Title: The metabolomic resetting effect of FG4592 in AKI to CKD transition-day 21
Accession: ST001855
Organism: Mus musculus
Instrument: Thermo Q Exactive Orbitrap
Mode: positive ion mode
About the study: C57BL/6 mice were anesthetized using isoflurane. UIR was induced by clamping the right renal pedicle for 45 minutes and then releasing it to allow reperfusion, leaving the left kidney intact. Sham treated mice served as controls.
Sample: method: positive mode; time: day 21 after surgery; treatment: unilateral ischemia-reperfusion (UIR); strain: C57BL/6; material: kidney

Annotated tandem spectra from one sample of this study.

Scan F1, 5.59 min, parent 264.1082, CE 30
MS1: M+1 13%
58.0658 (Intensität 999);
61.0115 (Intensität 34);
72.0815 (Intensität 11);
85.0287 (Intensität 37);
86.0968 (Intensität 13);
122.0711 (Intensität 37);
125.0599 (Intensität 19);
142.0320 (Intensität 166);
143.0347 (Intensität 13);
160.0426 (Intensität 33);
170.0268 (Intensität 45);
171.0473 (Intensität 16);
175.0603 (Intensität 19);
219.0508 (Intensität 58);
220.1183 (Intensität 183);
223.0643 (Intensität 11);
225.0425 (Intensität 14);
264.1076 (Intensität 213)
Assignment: Ion formula C11H14N5O3+; adduct and structure open. This ion alone may not settle the call.
Annotated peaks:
- 264.1076 precursor
- 219.0508 C9H7N4O3+
- 58.0658 C3H8N+

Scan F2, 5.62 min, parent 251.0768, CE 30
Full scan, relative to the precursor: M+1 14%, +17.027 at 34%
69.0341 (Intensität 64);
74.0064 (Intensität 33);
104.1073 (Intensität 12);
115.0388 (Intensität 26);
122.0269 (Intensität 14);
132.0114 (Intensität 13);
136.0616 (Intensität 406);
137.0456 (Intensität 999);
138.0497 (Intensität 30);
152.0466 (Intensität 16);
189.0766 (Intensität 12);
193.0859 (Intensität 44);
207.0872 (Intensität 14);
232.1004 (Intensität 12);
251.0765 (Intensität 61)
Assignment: C10H11N4O4+; most likely C10H10N4O4 as [M+H]+. No structure assigned.
Annotated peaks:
- 251.0765 precursor
- 137.0456 C5H5N4O+
- 69.0341 C4H5O+
Ranked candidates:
- 10% O=c1[nH]cnc2c1ncn2C1OC(CO)=CC1O as [M+H]+
- 5% O=c1[nH]cnc2c1ncn2C1C=C(O)C(CO)O1 as [M+H]+ (in silico)
- 3% Inosine, O=c1nc[nH]c2c1ncn2C1OC(CO)C(O)C1O as [M+H-H2O]+
- 82% something else

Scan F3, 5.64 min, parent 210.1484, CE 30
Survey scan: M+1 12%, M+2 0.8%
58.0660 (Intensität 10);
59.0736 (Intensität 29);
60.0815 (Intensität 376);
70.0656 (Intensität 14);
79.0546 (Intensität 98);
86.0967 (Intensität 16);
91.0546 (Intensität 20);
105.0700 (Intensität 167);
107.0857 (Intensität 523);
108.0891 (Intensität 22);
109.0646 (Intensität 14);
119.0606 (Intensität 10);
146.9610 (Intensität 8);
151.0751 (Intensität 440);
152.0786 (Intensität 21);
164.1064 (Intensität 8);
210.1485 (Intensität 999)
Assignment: Ion formula C12H20NO2+; adduct and structure open.
Annotated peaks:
- 210.1485 precursor
- 151.0751 C9H11O2+
- 107.0857 C8H11+
- 105.0700 C8H9+
- 79.0546 C6H7+
- 60.0815 C3H10N+

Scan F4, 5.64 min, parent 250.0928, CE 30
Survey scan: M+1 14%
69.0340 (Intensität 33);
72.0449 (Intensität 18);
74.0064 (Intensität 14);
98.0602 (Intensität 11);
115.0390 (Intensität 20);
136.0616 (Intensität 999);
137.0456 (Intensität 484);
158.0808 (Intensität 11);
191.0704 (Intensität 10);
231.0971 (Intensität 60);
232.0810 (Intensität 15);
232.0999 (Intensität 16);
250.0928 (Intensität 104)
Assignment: Ion formula C10H12N5O3+; adduct and structure open. This ion alone may not settle the call.
Annotated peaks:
- 250.0928 precursor
- 137.0456 C5H5N4O+
- 136.0616 C5H6N5+

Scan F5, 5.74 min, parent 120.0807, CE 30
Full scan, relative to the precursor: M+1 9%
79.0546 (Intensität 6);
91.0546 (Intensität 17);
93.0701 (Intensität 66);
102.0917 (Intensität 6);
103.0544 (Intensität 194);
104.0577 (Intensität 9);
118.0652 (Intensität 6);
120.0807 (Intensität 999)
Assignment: Ion formula C8H10N+; adduct and structure open.
Annotated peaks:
- 120.0807 precursor
- 103.0544 C8H7+
- 93.0701 C7H9+
- 91.0546 C7H7+

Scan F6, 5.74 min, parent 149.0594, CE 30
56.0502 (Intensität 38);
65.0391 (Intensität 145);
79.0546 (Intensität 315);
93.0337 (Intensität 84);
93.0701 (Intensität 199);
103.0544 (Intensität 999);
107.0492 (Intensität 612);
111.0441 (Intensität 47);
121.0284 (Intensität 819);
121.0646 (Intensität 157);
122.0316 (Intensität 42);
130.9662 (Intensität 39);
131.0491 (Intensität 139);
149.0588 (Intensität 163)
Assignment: Ion formula C9H9O2+; adduct and structure open.
Annotated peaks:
- 149.0588 precursor
- 131.0491 C9H7O+
- 121.0646 C8H9O+
- 121.0284 C7H5O2+
- 111.0441 C6H7O2+
- 107.0492 C7H7O+
- 103.0544 C8H7+
- 93.0701 C7H9+
- 93.0337 C6H5O+
- 79.0546 C6H7+
- 65.0391 C5H5+

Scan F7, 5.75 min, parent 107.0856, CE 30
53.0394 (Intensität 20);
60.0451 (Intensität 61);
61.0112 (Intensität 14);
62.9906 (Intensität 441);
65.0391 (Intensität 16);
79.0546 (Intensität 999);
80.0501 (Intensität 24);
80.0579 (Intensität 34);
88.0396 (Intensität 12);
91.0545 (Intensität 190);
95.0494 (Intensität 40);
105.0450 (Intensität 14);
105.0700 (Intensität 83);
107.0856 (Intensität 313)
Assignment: Ion formula C8H11+; adduct and structure open. May be an in-source fragment.
Annotated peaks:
- 107.0856 precursor
- 91.0545 C7H7+
- 79.0546 C6H7+

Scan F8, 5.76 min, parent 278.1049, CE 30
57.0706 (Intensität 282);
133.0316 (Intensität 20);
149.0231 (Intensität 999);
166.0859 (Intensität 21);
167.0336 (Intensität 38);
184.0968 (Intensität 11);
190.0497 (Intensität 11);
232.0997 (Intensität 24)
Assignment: Best formula C11H19NO5S as [M+H]+; not identified further.
Annotated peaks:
- 149.0231 C8H5O3+
- 57.0706 C4H9+

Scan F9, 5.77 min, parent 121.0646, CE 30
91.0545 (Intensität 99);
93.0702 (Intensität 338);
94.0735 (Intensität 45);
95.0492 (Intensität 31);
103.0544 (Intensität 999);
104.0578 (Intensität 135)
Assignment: Ion formula C8H9O+; adduct and structure open.
Annotated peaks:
- 103.0544 C8H7+
- 93.0702 C7H9+
- 91.0545 C7H7+

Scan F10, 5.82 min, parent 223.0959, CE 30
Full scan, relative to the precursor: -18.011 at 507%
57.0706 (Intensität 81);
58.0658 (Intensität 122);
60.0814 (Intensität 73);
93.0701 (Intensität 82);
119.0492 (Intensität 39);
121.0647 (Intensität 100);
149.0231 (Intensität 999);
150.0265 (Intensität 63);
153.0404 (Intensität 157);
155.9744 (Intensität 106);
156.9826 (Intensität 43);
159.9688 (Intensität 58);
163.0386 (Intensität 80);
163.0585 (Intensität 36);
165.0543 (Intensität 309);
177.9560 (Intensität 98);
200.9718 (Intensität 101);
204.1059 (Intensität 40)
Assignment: Ion formula C12H15O4+; adduct and structure open.
Annotated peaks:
- 165.0543 C9H9O3+
- 163.0386 C9H7O3+
- 149.0231 C8H5O3+
- 121.0647 C8H9O+
- 93.0701 C7H9+
- 57.0706 C4H9+
Ranked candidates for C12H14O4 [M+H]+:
- 17% Monobutyl phthalate, CCCCOC(=O)c1ccccc1C(=O)O
- 9% Diethyl phthalate, CCOC(=O)c1ccccc1C(=O)OCC
- 74% something else

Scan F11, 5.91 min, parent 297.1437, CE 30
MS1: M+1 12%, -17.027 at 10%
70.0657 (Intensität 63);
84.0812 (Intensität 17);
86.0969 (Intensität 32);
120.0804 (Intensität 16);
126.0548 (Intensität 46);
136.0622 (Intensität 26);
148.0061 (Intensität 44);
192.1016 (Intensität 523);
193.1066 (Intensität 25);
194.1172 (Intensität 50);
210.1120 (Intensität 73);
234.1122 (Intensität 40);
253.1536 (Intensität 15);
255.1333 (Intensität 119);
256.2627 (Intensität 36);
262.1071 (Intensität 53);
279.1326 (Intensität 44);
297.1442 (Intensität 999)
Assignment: Tentative composition C14H21N2O5+. This ion alone may not settle the call.
Annotated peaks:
- 297.1442 precursor
- 262.1071 C14H16NO4+
- 234.1122 C13H16NO3+
- 210.1120 C11H16NO3+
- 194.1172 C11H16NO2+
- 192.1016 C11H14NO2+
- 126.0548 C6H8NO2+
- 86.0969 C5H12N+
- 70.0657 C4H8N+

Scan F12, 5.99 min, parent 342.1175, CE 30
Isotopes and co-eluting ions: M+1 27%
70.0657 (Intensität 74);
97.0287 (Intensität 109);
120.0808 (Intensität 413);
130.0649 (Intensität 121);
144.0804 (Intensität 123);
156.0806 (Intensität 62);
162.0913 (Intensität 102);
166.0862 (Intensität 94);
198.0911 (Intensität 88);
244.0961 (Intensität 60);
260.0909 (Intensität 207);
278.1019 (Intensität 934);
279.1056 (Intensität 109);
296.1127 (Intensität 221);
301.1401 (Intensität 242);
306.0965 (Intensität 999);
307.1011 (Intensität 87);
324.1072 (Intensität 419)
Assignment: Level 3: related to the [M+H]+ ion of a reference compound, O=CC(NC(Cc1ccccc1)C(=O)O)C(O)C(O)C(O)CO, with +O -H2 (+13.9793 Da). So [M+H]+ of C15H19NO8. Treat the relationship as a lead only.
Annotated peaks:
- 324.1072 C15H18NO7+
- 306.0965 C15H16NO6+
- 296.1127 C14H18NO6+
- 278.1019 C14H16NO5+
- 198.0911 C13H12NO+
- 166.0862 C9H12NO2+
- 162.0913 C10H12NO+
- 156.0806 C11H10N+
- 144.0804 C10H10N+
- 130.0649 C9H8N+
- 120.0808 C8H10N+
- 97.0287 C5H5O2+

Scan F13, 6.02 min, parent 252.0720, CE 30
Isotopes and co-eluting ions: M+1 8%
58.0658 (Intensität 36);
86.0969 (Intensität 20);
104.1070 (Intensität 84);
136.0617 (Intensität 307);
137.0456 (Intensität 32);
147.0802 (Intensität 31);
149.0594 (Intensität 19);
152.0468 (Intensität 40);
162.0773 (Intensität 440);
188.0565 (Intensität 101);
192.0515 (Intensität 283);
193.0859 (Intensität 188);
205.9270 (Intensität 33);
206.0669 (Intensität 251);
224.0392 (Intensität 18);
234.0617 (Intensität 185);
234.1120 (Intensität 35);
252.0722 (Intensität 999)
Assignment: Ion formula C9H10N5O4+; adduct and structure open. Likely class: Carboxylic acids and derivatives.
Annotated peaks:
- 252.0722 precursor
- 234.0617 C9H8N5O3+
- 206.0669 C8H8N5O2+
- 192.0515 C7H6N5O2+
- 188.0565 C8H6N5O+
- 162.0773 C7H8N5+
- 137.0456 C5H5N4O+
- 136.0617 C5H6N5+

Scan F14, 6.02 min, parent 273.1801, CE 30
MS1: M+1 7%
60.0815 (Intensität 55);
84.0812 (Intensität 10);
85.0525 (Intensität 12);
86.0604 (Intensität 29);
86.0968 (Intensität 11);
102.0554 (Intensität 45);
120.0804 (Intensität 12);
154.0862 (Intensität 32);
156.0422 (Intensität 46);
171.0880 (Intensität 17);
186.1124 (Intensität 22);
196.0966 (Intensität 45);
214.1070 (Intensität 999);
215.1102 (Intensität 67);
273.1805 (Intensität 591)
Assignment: Tentative composition C13H25N2O4+.
Annotated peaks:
- 273.1805 precursor
- 214.1070 C10H16NO4+
- 196.0966 C10H14NO3+
- 102.0554 C4H8NO2+
- 60.0815 C3H10N+

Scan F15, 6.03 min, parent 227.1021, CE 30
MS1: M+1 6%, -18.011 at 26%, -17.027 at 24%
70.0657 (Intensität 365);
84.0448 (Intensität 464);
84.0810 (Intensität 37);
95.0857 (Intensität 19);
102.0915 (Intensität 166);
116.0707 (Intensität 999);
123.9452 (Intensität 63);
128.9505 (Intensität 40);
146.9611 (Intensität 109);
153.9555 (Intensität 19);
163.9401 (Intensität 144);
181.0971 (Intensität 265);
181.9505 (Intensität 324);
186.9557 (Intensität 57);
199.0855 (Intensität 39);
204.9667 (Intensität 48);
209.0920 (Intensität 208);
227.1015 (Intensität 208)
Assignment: Formula C10H14N2O4, ion [M+H]+. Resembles PyroGlu-Pro (O=C1CCC(C(=O)N2CCCC2C(=O)O)N1) but not peak for peak; possibly an isomer. (Carboxylic acids and derivatives).
Annotated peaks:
- 227.1015 precursor
- 209.0920 C10H13N2O3+
- 181.0971 C9H13N2O2+
- 116.0707 C5H10NO2+
- 84.0810 C5H10N+
- 84.0448 C4H6NO+
- 70.0657 C4H8N+

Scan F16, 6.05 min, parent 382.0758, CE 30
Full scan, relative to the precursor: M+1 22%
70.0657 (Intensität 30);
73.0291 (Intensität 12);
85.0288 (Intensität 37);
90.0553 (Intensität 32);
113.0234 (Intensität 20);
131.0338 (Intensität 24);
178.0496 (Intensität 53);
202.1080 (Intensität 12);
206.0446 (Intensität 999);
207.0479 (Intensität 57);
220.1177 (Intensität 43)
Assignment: C16H16NO10+; most likely C16H15NO10 as [M+H]+. No structure assigned. Likely class: Organooxygen compounds.
Annotated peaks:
- 206.0446 C10H8NO4+
- 178.0496 C9H8NO3+

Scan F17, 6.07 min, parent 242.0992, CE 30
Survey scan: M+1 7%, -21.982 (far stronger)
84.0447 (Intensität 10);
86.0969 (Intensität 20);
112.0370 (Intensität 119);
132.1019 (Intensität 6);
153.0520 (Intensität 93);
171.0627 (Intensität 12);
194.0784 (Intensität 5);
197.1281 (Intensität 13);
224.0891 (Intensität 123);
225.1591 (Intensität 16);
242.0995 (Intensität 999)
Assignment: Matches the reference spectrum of pantothenic acid. Formula C9H17NO5, ion [M+Na]+, structure CC(C)(CO)C(O)C(=O)NCCC(=O)O. (Organic oxygen compounds / Organooxygen compounds).
Annotated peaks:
- 242.0995 precursor
- 224.0891 C9H15NNaO4+
- 194.0784 C8H13NNaO3+
- 171.0627 C6H12NaO4+
- 153.0520 C6H10NaO3+
- 112.0370 C3H7NNaO2+

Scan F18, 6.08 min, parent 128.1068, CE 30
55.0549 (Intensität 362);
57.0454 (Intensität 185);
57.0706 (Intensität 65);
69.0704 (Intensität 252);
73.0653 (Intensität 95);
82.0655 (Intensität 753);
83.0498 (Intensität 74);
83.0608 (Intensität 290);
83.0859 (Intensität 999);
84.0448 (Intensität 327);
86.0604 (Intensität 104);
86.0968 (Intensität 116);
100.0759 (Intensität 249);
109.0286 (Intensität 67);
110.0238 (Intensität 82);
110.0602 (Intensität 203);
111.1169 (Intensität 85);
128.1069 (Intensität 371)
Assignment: Ion formula C7H14NO+; adduct and structure open.
Annotated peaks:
- 128.1069 precursor
- 100.0759 C5H10NO+
- 86.0968 C5H12N+
- 86.0604 C4H8NO+
- 84.0448 C4H6NO+
- 83.0859 C6H11+
- 83.0498 C5H7O+
- 82.0655 C5H8N+
- 73.0653 C4H9O+
- 69.0704 C5H9+
- 57.0706 C4H9+
- 55.0549 C4H7+

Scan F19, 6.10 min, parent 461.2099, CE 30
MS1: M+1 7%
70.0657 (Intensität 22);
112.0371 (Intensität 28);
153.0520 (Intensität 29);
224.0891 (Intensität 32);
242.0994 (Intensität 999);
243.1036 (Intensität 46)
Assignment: Ion formula C18H34N2NaO10+; adduct and structure open.
Annotated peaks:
- 242.0994 C9H17NNaO5+

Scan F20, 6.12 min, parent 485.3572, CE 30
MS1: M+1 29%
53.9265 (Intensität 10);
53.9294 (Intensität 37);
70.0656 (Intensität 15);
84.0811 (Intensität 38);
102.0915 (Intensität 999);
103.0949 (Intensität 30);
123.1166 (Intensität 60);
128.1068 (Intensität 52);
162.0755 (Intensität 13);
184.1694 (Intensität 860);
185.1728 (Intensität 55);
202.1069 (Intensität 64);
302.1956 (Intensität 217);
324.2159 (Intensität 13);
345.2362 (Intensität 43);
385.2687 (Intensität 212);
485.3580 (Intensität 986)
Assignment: C26H49N2O6+; most likely C26H48N2O6 as [M+H]+. No structure assigned. Likely class: Piperidines.
Annotated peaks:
- 485.3580 precursor
- 302.1956 C15H28NO5+
- 202.1069 C9H16NO4+
- 184.1694 C11H22NO+
- 128.1068 C7H14NO+
- 123.1166 C9H15+
- 102.0915 C5H12NO+
Ranked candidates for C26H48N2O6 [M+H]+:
- 49% CC1(C)CC(OC(=O)CCC(=O)OC2CC(C)(C)N(CCO)C(C)(C)C2)CC(C)(C)N1CCO
- 5% CCON1C(C)(C)CC(OC(=O)CCC(=O)OC2CC(C)(C)N(OCC)C(C)(C)C2)CC1(C)C
- 46% something else

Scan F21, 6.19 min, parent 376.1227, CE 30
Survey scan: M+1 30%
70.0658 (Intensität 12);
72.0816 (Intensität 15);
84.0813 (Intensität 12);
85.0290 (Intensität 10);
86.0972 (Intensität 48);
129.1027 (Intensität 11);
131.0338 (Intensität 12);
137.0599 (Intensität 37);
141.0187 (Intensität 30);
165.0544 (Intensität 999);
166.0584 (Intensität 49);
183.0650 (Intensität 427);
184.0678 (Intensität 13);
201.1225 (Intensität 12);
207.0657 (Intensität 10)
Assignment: C15H22NO10+; most likely C15H18O10 as [M+NH4]+. No structure assigned. Likely class: Organooxygen compounds.
Annotated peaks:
- 183.0650 C9H11O4+
- 165.0544 C9H9O3+
Ranked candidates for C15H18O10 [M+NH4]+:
- 8% O=C(O)CCc1cc(O)cc(OC2OC(C(=O)O)C(O)C(O)C2O)c1
- 3% O=C(CCc1cc(O)cc(O)c1)OC1OC(C(=O)O)C(O)C(O)C1O (in silico)
- 89% something else

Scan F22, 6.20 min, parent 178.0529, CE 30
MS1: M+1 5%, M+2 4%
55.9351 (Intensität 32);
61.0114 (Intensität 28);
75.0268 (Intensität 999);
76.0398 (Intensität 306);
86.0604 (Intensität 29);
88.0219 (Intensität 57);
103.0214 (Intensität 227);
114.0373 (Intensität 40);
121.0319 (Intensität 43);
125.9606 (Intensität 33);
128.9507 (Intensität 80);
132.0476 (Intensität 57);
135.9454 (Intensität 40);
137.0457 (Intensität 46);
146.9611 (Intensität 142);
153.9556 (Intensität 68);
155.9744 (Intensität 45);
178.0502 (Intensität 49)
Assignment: C6H12NO3S+; most likely C6H11NO3S as [M+H]+. No structure assigned. Likely class: Carboxylic acids and derivatives.
Annotated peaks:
- 132.0476 C5H10NOS+
- 121.0319 C4H9O2S+
- 103.0214 C4H7OS+
- 88.0219 C3H6NS+
- 76.0398 C2H6NO2+
- 75.0268 C3H7S+

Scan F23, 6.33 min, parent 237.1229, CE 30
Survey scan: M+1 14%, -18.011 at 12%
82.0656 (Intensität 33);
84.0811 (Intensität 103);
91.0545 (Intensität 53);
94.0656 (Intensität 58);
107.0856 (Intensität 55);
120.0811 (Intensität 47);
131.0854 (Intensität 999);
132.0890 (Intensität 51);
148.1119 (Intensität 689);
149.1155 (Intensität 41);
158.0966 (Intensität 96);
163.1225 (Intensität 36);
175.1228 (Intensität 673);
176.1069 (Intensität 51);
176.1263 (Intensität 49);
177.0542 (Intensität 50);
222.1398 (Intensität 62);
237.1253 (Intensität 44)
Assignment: Ion formula C12H17N2O3+; adduct and structure open.
Annotated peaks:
- 237.1253 precursor
- 177.0542 C10H9O3+
- 176.1069 C11H14NO+
- 175.1228 C11H15N2+
- 158.0966 C11H12N+
- 148.1119 C10H14N+
- 131.0854 C10H11+
- 120.0811 C8H10N+
- 107.0856 C8H11+
- 94.0656 C6H8N+
- 91.0545 C7H7+
- 84.0811 C5H10N+

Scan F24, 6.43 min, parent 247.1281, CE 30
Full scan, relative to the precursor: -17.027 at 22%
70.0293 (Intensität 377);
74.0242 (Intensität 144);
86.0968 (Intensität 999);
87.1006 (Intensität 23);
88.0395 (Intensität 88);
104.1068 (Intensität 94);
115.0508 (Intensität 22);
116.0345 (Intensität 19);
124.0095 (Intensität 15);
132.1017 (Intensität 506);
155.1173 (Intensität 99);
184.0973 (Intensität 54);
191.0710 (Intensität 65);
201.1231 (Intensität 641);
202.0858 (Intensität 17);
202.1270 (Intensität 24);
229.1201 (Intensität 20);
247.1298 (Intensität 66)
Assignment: C10H19N2O5+; most likely C10H18N2O5 as [M+H]+. No structure assigned.
Annotated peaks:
- 247.1298 precursor
- 201.1231 C9H17N2O3+
- 184.0973 C9H14NO3+
- 155.1173 C8H15N2O+
- 132.1017 C6H14NO2+
- 104.1068 C5H14NO+
- 88.0395 C3H6NO2+
- 86.0968 C5H12N+
- 74.0242 C2H4NO2+
- 70.0293 C3H4NO+
Ranked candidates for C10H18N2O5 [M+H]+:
- 43% beta-Aspartylleucine, CC(C)CC(NC(=O)CC(N)C(=O)O)C(=O)O
- 3% Asp-Ile, CCC(C)C(NC(=O)C(N)CC(=O)O)C(=O)O
- 54% something else

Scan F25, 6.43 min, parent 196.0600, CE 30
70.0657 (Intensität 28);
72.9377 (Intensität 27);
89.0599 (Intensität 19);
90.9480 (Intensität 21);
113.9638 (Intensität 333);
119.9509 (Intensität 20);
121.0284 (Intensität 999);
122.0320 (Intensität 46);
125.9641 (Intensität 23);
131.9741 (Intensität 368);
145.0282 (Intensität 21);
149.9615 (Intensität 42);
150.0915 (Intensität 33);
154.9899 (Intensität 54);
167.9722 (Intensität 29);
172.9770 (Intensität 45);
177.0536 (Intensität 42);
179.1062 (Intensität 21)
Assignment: Ion formula C9H10NO4+; adduct and structure open.
Annotated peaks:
- 121.0284 C7H5O2+

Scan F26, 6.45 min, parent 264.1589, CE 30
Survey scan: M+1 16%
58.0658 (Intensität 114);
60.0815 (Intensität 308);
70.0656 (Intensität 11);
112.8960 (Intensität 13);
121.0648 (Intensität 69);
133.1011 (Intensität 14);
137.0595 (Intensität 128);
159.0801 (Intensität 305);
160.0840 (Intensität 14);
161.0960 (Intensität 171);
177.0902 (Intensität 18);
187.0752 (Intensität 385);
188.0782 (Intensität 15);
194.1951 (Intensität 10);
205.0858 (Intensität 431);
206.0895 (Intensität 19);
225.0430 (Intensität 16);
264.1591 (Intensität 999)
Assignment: Ion formula C15H22NO3+; adduct and structure open.
Annotated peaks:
- 264.1591 precursor
- 205.0858 C12H13O3+
- 187.0752 C12H11O2+
- 161.0960 C11H13O+
- 159.0801 C11H11O+
- 137.0595 C8H9O2+
- 121.0648 C8H9O+
- 60.0815 C3H10N+
- 58.0658 C3H8N+

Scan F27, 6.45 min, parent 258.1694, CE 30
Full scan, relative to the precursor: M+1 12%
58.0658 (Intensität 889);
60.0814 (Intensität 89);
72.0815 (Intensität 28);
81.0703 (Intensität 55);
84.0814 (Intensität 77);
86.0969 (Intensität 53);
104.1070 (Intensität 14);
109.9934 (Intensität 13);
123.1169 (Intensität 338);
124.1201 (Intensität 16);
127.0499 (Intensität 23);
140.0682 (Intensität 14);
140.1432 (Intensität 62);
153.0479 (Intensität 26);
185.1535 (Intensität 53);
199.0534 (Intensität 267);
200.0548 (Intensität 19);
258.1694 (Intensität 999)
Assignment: Ion formula C13H24NO4+; adduct and structure open.
Annotated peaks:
- 258.1694 precursor
- 185.1535 C11H21O2+
- 140.1432 C9H18N+
- 123.1169 C9H15+
- 86.0969 C5H12N+
- 84.0814 C5H10N+
- 81.0703 C6H9+
- 60.0814 C3H10N+
- 58.0658 C3H8N+
Ranked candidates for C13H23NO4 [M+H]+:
- 10% 4-oxo-4-(2,2,6,6-tetramethylpiperidin-4-yl)oxybutanoic acid, CC1(C)CC(OC(=O)CCC(=O)O)CC(C)(C)N1
- 90% something else

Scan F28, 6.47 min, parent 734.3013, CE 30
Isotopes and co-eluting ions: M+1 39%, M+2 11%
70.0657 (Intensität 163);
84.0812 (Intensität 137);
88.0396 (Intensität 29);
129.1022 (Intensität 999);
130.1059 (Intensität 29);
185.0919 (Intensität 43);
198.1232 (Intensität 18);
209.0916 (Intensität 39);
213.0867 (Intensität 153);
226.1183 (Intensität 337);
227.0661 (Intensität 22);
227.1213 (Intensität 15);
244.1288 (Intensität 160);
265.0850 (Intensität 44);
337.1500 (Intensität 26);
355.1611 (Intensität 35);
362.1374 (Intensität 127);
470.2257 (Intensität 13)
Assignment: Ion formula C29H48N7O13S+; adduct and structure open. Likely class: Polypeptides.
Annotated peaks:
- 244.1288 C10H18N3O4+
- 226.1183 C10H16N3O3+
- 213.0867 C9H13N2O4+
- 185.0919 C8H13N2O3+
- 129.1022 C6H13N2O+
- 84.0812 C5H10N+
- 70.0657 C4H8N+

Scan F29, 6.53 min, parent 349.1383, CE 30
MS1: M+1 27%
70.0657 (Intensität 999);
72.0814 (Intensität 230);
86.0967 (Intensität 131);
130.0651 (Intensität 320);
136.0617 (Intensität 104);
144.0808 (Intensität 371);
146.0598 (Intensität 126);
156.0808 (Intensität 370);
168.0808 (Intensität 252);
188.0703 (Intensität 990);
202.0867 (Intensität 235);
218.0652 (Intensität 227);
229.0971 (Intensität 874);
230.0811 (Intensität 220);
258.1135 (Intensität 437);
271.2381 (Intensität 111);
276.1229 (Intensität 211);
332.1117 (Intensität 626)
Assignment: C17H21N2O6+; most likely C17H20N2O6 as [M+H]+. No structure assigned.
Annotated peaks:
- 276.1229 C15H18NO4+
- 258.1135 C15H16NO3+
- 230.0811 C13H12NO3+
- 229.0971 C13H13N2O2+
- 202.0867 C12H12NO2+
- 188.0703 C11H10NO2+
- 168.0808 C12H10N+
- 156.0808 C11H10N+
- 146.0598 C9H8NO+
- 144.0808 C10H10N+
- 130.0651 C9H8N+
- 86.0967 C5H12N+
- 72.0814 C4H10N+
- 70.0657 C4H8N+
